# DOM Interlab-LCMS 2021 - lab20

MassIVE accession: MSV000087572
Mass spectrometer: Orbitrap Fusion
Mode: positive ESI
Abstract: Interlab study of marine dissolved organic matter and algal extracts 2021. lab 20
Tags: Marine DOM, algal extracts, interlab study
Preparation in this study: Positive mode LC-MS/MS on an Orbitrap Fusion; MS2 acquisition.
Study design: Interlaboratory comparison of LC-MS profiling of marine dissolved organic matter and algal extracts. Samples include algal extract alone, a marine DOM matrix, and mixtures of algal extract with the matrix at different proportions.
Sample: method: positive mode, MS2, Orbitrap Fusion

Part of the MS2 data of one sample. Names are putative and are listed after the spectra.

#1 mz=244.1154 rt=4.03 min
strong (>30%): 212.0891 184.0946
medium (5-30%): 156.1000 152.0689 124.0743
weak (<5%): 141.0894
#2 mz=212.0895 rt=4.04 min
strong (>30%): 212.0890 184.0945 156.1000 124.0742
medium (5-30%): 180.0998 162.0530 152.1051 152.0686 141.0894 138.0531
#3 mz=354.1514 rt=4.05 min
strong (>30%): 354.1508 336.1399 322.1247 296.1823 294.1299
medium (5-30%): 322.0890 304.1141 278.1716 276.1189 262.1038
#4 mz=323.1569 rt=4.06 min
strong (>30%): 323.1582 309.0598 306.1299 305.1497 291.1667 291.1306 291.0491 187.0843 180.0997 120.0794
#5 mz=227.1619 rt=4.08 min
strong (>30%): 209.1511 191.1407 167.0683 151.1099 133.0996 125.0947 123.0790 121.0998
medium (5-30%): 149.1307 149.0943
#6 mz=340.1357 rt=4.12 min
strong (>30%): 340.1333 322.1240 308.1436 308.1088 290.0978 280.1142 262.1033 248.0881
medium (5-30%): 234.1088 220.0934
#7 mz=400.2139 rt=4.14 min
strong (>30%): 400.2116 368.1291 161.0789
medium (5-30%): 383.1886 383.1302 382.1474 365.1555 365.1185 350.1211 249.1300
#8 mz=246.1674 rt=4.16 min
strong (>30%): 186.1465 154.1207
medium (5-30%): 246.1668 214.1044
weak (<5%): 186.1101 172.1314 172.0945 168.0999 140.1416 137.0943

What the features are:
1 (244.1154): Ion C11H18NO5+, likely [M+H]+ of C11H17NO5; structure open.
Peak formulas, by exact mass: 124.0743 = C7H10NO+; 152.0689 = C8H10NO2+ (C3H8O3 lost); 156.1000 = C8H14NO2+ (C3H4O3 lost); 184.0946 = C9H14NO3+ (C2H4O2 lost); 212.0891 = C10H14NO4+ (CH4O lost)
2 (212.0895): Ion formula C10H14NO4+; adduct and structure open.
Peak formulas, by exact mass: 124.0742 = C7H10NO+ (C3H4O3 lost); 138.0531 = C7H8NO2+ (C3H6O2 lost); 141.0894 = C8H13O2+ (C2HNO2 lost); 152.0686 = C8H10NO2+ (C2H4O2 lost); 156.1000 = C8H14NO2+ (C2O2 lost); 162.0530 = C9H8NO2+ (CH6O2 lost); 184.0945 = C9H14NO3+ (CO lost); 212.0890 = C10H14NO4+ (precursor)
3 (354.1514): Ion C17H24NO7+, likely [M+H]+ of C17H23NO7; structure open.
Peak formulas, by exact mass: 262.1038 = C14H16NO4+ (C3H8O3 lost); 276.1189 = C15H18NO4+ (C2H6O3 lost); 294.1299 = C15H20NO5+ (C2H4O2 lost); 304.1141 = C16H18NO5+ (CH6O2 lost); 322.1247 = C16H20NO6+ (CH4O lost); 336.1399 = C17H22NO6+ (H2O lost); 354.1508 = C17H24NO7+ (precursor)
4 (323.1569): Ion C16H23N2O5+, likely [M+H]+ of C16H22N2O5; structure open.
Peak formulas, by exact mass: 120.0794 = C8H10N+; 180.0997 = C10H14NO2+; 187.0843 = C11H11N2O+; 291.1306 = C15H19N2O4+ (CH4O lost); 306.1299 = C16H20NO5+ (NH3 lost); 323.1582 = C16H23N2O5+ (precursor)
5 (227.1619): Ion formula C13H23O3+; adduct and structure open.
Peak formulas, by exact mass: 121.0998 = C9H13+; 123.0790 = C8H11O+; 125.0947 = C8H13O+; 133.0996 = C10H13+ (C3H10O3 lost); 149.0943 = C10H13O+ (C3H10O2 lost); 149.1307 = C11H17+ (C2H6O3 lost); 151.1099 = C10H15O+ (C3H8O2 lost); 191.1407 = C13H19O+ (2 H2O lost); 209.1511 = C13H21O2+ (H2O lost)
6 (340.1357): Ion formula C16H22NO7+; adduct and structure open.
Peak formulas, by exact mass: 220.0934 = C12H14NO3+; 234.1088 = C13H16NO3+; 248.0881 = C13H14NO4+ (C3H8O3 lost); 262.1033 = C14H16NO4+ (C2H6O3 lost); 280.1142 = C14H18NO5+ (C2H4O2 lost); 308.1088 = C15H18NO6+ (CH4O lost); 322.1240 = C16H20NO6+ (H2O lost); 340.1333 = C16H22NO7+ (precursor)
7 (400.2139): Unknown.
8 (246.1674): Ion formula C12H24NO4+; adduct and structure open. Likely class: Carboxylic acids and derivatives.
Peak formulas, by exact mass: 137.0943 = C9H13O+; 140.1416 = C9H18N+; 154.1207 = C9H16NO+ (C3H8O3 lost); 168.0999 = C9H14NO2+ (C3H10O2 lost); 172.0945 = C8H14NO3+ (C4H10O lost); 172.1314 = C9H18NO2+ (C3H6O2 lost); 186.1101 = C9H16NO3+ (C3H8O lost); 186.1465 = C10H20NO2+ (C2H4O2 lost); 246.1668 = C12H24NO4+ (precursor)
